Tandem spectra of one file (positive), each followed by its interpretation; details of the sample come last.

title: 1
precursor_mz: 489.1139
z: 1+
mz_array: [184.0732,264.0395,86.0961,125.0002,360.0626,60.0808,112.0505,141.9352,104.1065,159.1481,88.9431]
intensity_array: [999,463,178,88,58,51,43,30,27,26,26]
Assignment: [M]+ of Citicoline (C14H27N4O11P2); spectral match. n1c(N)ccn(C2OC(COP(=O)(O)OP(=O)(O)OCC[N+](C)(C)C)C(O)C2O)c1=O. Belongs to Nucleosides, nucleotides, and analogues > Pyrimidine nucleotides. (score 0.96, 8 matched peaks). Eluted at 815 s. CE 50.
Fragment ions: 184.0732 = C5H15NO4P+ phosphocholine head group | 112.0505 = C4H6N3O+ (piece *n1ccc(N)nc1=O) | 104.1065 = C5H14NO+ choline | 86.0961 = C5H12N+ | 60.0808 = C3H10N+ protonated trimethylamine

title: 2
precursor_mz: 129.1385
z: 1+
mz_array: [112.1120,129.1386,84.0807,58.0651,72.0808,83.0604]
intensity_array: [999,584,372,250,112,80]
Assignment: The ion is C7H17N2+. Likely class: Organonitrogen compounds. Possibly formed in the source. (p = 1.00). Eluted at 827 s. CE 50.
Fragment ions: 129.1386 = C7H17N2+ (precursor) | 112.1120 = C7H14N+ loss of NH3 | 84.0807 = C5H10N+ loss of C2H7N | 72.0808 = C4H10N+ loss of C3H7N | 58.0651 = C3H8N+ loss of C4H9N

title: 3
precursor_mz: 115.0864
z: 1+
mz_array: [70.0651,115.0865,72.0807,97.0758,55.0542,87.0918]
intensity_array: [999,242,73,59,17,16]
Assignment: The ion is C5H11N2O+. Likely class: Carboxylic acids and derivatives. (p = 1.00). Eluted at 827 s. CE 50.
Chance of each structure: 3-aminopiperidin-2-one, NC1CCCNC1=O as [M+H]+, p=0.34 | Ornithine, NCCCC(N)C(=O)O as [M+H-H2O]+, p=0.28 | prolinamide, NC(=O)C1CCCN1 as [M+H]+, p=0.07 | none of these, p=0.31
Fragment ions: 115.0865 = C5H11N2O+ (precursor) | 97.0758 = C5H9N2+ loss of H2O | 72.0807 = C4H10N+ loss of HNCO | 70.0651 = C4H8N+ loss of CH3NO

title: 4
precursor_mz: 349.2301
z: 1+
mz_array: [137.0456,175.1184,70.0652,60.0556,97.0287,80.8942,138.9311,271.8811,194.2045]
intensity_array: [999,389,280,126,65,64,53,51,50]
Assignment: The ion is C12H29N8O4+. Likely class: Carboxylic acids and derivatives. (p = 0.98). Eluted at 787 s. CE 50.
Chance of each structure for C6H14N4O2 [2M+H]+: Arginine, NC(N)=NCCCC(N)C(=O)O, p=0.30 | none of these, p=0.70
Fragment ions: 175.1184 = C6H15N4O2+ | 137.0456 = C5H5N4O+ | 97.0287 = C5H5O2+ | 70.0652 = C4H8N+

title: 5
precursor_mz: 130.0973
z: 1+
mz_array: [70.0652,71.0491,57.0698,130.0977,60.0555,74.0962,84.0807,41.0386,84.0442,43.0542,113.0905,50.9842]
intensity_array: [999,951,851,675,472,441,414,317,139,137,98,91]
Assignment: The ion is C5H12N3O+. Possibly formed in the source. (p = 0.99). Eluted at 788 s. CE 50.
Fragment ions: 130.0977 = C5H12N3O+ (precursor) | 84.0442 = C4H6NO+ loss of CH6N2 | 74.0962 = C4H12N+ loss of CN2O | 71.0491 = C4H7O+ loss of CH5N3 | 70.0652 = C4H8N+ loss of CH4N2O | 57.0698 = C4H9+ loss of CH3N3O | 43.0542 = C3H7+ loss of C2H5N3O | 41.0386 = C3H5+ loss of C2H7N3O

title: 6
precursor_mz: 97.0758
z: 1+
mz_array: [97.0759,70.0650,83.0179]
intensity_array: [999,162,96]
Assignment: The ion is C5H9N2+. (p = 0.98). Eluted at 826 s. CE 50.
Fragment ions: 97.0759 = C5H9N2+ (precursor) | 70.0650 = C4H8N+ loss of HCN

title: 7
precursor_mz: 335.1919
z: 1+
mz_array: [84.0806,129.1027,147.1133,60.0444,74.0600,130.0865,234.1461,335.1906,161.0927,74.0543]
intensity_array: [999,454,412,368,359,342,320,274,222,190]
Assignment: Likely formula C13H26N4O6 ([M+H]+, ion C13H27N4O6+). Likely class: Polypeptides. (p = 0.97). Eluted at 837 s. CE 50.
Chance of each structure for C13H26N4O6 [M+H]+: Thr-Ser-Lys, CC(O)C(N)C(=O)NC(CO)C(=O)NC(CCCCN)C(=O)O, p=0.46 | none of these, p=0.54
Fragment ions: 335.1906 = C13H27N4O6+ (precursor) | 161.0927 = C6H13N2O3+ | 147.1133 = C6H15N2O2+ | 130.0865 = C6H12NO2+ | 129.1027 = C6H13N2O+ | 84.0806 = C5H10N+ | 74.0600 = C3H8NO+ | 60.0444 = C2H6NO+

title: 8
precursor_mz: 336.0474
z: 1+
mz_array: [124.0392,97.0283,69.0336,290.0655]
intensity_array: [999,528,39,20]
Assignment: nicotinate mononucleotide, O=C([O-])c1ccc[n+](C2OC(COP(=O)(O)O)C(O)C2O)c1; C11H14NO9P, [M+H]+. No standard was run. Likely class: Pyrimidine nucleotides. (p = 0.95). Eluted at 799 s. CE 50.
Chance of each structure for C11H14NO9P [M+H]+: nicotinate mononucleotide, O=C([O-])c1ccc[n+](C2OC(COP(=O)(O)O)C(O)C2O)c1, p=0.95 | none of these, p=0.05
Fragment ions: 124.0392 = C6H6NO2+ (piece *[n+]1cccc(C(=O)[O-])c1) | 97.0283 = C5H5O2+

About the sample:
MS platform: Thermo Orbitrap Exploris 240
Sample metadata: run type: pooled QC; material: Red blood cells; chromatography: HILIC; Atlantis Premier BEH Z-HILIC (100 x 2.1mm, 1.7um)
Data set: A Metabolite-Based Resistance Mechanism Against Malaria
